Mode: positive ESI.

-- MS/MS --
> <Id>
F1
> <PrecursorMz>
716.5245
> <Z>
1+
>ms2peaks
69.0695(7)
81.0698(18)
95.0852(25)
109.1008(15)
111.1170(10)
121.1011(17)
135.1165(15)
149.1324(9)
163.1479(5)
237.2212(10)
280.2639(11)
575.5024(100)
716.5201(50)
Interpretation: Fragments are those of a phosphatidylethanolamine. Mass fits PE 34:2, C39H74NO8P, as [M+H]+. Observed at 16.0 min.
Peaks:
  m/z 69.0695 C5H9+
  m/z 81.0698 C6H9+
  m/z 95.0852 C7H11+
  m/z 109.1008 C8H13+
  m/z 111.1170 C8H15+
  m/z 121.1011 C9H13+
  m/z 135.1165 C10H15+
  m/z 149.1324 C11H17+
  m/z 163.1479 C12H19+
  m/z 237.2212 C16H29O+
  m/z 280.2639 C18H34NO+
  m/z 575.5024 C37H67O4+ loss of C2H8NO4P
  m/z 716.5201 precursor

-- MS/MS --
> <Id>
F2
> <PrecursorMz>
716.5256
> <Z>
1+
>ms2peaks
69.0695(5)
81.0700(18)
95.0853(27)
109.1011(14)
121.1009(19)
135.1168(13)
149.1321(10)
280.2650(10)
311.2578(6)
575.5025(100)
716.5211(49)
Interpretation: Fragments are those of a phosphatidylethanolamine. Mass fits PE 34:2, C39H74NO8P, as [M+H]+. Observed at 16.2 min.
Peaks:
  m/z 69.0695 C5H9+
  m/z 81.0700 C6H9+
  m/z 95.0853 C7H11+
  m/z 109.1011 C8H13+
  m/z 121.1009 C9H13+
  m/z 135.1168 C10H15+
  m/z 149.1321 C11H17+
  m/z 311.2578 C19H35O3+
  m/z 575.5025 C37H67O4+ loss of C2H8NO4P
  m/z 716.5211 precursor

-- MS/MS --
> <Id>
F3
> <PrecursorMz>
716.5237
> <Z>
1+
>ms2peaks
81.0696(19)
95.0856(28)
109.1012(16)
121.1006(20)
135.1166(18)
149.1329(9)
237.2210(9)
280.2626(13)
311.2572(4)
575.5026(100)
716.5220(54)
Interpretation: Fragments are those of a phosphatidylethanolamine. Mass fits PE 34:2, C39H74NO8P, as [M+H]+. Observed at 16.2 min.
Peaks:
  m/z 81.0696 C6H9+
  m/z 95.0856 C7H11+
  m/z 109.1012 C8H13+
  m/z 121.1006 C9H13+
  m/z 135.1166 C10H15+
  m/z 149.1329 C11H17+
  m/z 237.2210 C16H29O+
  m/z 280.2626 C18H34NO+
  m/z 311.2572 C19H35O3+
  m/z 575.5026 C37H67O4+ loss of C2H8NO4P
  m/z 716.5220 precursor

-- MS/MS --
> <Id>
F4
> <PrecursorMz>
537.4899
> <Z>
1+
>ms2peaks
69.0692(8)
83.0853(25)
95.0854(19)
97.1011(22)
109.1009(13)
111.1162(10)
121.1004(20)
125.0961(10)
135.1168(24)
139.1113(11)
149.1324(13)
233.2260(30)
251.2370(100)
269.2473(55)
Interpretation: Composition C34H65O4+; not identified further. Observed at 16.3 min.
Peaks:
  m/z 69.0692 C5H9+
  m/z 83.0853 C6H11+
  m/z 95.0854 C7H11+
  m/z 97.1011 C7H13+
  m/z 109.1009 C8H13+
  m/z 111.1162 C8H15+
  m/z 121.1004 C9H13+
  m/z 125.0961 C8H13O+
  m/z 135.1168 C10H15+
  m/z 139.1113 C9H15O+
  m/z 149.1324 C11H17+
  m/z 233.2260 C17H29+
  m/z 251.2370 C17H31O+
  m/z 269.2473 C17H33O2+

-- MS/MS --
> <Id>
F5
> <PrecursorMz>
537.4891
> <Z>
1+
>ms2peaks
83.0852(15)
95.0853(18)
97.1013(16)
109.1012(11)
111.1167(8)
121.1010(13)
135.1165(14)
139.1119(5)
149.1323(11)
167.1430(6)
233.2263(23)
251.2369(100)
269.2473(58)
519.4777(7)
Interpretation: Composition C34H65O4+; not identified further. Class: Fatty Acyls. Observed at 16.3 min.
Peaks:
  m/z 83.0852 C6H11+
  m/z 95.0853 C7H11+
  m/z 97.1013 C7H13+
  m/z 109.1012 C8H13+
  m/z 111.1167 C8H15+
  m/z 121.1010 C9H13+
  m/z 135.1165 C10H15+
  m/z 139.1119 C9H15O+
  m/z 149.1323 C11H17+
  m/z 167.1430 C11H19O+
  m/z 233.2263 C17H29+
  m/z 251.2369 C17H31O+
  m/z 269.2473 C17H33O2+
  m/z 519.4777 C34H63O3+ loss of H2O

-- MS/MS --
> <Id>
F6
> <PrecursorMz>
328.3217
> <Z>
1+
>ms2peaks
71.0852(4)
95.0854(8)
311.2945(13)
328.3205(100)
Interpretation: Composition C20H42NO2+; not identified further. Observed at 16.4 min.
Peaks:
  m/z 71.0852 C5H11+
  m/z 95.0854 C7H11+
  m/z 311.2945 C20H39O2+ loss of NH3
  m/z 328.3205 precursor

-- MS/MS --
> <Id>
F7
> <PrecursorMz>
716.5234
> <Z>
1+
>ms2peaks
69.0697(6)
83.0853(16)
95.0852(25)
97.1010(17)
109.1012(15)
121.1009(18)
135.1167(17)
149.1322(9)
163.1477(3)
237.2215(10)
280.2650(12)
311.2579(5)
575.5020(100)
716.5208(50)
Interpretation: PE 34:2, C39H74NO8P, [M+H]+; phosphatidylethanolamine by its class-specific fragments. Observed at 16.4 min.
Peaks:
  m/z 69.0697 C5H9+
  m/z 83.0853 C6H11+
  m/z 95.0852 C7H11+
  m/z 97.1010 C7H13+
  m/z 109.1012 C8H13+
  m/z 121.1009 C9H13+
  m/z 135.1167 C10H15+
  m/z 149.1322 C11H17+
  m/z 237.2215 C16H29O+
  m/z 311.2579 C19H35O3+
  m/z 575.5020 C37H67O4+ loss of C2H8NO4P
  m/z 716.5208 precursor

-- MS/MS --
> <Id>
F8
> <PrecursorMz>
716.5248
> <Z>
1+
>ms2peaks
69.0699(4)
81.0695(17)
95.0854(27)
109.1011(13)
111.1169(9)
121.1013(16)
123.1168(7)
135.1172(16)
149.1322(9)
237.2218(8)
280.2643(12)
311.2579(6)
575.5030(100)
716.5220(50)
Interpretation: Level 3: PE 34:2 | C39H74NO8P | [M+H]+. Observed at 16.5 min.
Peaks:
  m/z 69.0699 C5H9+
  m/z 81.0695 C6H9+
  m/z 95.0854 C7H11+
  m/z 109.1011 C8H13+
  m/z 111.1169 C8H15+
  m/z 121.1013 C9H13+
  m/z 123.1168 C9H15+
  m/z 135.1172 C10H15+
  m/z 149.1322 C11H17+
  m/z 237.2218 C16H29O+
  m/z 280.2643 C18H34NO+
  m/z 311.2579 C19H35O3+
  m/z 575.5030 C37H67O4+ loss of C2H8NO4P
  m/z 716.5220 precursor

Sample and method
Sample origin: Vibrio
Acquired on: impact II
Medium: agar
Strain: Cn52-H1
Extract: Lyophilized
Project: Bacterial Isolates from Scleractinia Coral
